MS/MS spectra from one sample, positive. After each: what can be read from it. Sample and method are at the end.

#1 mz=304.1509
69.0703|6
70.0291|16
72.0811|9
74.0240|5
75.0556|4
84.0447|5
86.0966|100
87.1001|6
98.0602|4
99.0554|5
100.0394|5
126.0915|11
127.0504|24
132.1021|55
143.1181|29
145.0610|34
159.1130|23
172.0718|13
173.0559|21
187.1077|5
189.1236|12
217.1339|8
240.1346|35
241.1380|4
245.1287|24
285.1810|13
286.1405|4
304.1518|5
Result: Ion C12H22N3O6+, likely [M+H]+ of C12H21N3O6; structure open. Likely class: Polypeptides. Observed at 0.8 min.
Candidates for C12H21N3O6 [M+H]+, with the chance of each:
- 16% Asp-Gly-Leu, CC(C)CC(NC(=O)CNC(=O)C(N)CC(=O)O)C(=O)O
- 9% Asp-Gly-Ile, CCC(C)C(NC(=O)CNC(=O)C(N)CC(=O)O)C(=O)O
- 75% something else

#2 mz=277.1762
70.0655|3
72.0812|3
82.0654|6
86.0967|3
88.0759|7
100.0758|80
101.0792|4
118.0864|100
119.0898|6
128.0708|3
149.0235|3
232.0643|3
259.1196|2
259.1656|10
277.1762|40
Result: Main product ions: 259.1656 C12H23N2O4+, 118.0864 C5H12NO2+, 100.0758 C5H10NO+. Ion C12H25N2O5+, likely [M+H]+ of C12H24N2O5; structure open. Observed at 0.8 min.

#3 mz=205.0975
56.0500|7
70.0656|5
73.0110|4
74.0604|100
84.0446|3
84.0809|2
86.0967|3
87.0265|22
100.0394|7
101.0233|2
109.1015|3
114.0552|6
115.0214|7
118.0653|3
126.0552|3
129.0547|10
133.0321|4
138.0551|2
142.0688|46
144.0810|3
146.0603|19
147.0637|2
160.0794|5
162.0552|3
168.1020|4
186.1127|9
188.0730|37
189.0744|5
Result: Assigned ions: 146.0603 C9H8NO+, 114.0552 C5H8NO2+, 100.0394 C4H6NO2+, 74.0604 C3H8NO+, 70.0656 C4H8N+, 56.0500 C3H6N+. Composition C11H13N2O2+; not identified further. Observed at 0.8 min.

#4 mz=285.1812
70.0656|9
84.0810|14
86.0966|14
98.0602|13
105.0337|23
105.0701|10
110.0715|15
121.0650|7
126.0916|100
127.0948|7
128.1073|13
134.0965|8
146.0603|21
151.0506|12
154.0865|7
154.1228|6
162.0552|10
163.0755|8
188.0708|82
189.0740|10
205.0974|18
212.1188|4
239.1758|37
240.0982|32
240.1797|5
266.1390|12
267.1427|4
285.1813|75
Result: Main product ions: 239.1758 C13H23N2O2+, 146.0603 C9H8NO+, 126.0916 C7H12NO+, 105.0337 C7H5O+. Composition C14H25N2O4+; not identified further. Observed at 0.8 min.

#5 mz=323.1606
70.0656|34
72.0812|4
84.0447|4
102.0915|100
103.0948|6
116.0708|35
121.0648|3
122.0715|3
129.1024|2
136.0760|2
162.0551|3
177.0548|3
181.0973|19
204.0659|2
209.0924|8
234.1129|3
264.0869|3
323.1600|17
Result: Assigned ions: 116.0708 C5H10NO2+, 102.0915 C5H12NO+, 70.0656 C4H8N+. Composition C16H23N2O5+; not identified further. Observed at 0.8 min.

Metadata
Organism or sample type: Mus musculus
Mass spectrometer: Q Exactive
Preparation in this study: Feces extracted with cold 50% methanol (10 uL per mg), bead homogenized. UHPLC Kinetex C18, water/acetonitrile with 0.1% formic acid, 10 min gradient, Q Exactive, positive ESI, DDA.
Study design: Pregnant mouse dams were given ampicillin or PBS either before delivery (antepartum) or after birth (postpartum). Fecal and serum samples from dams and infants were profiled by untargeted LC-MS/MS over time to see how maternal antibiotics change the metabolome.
Material: feces
Method: C18 positive mode DDA Q Exactive
Study: Maternal Infant Mouse Antibiotics
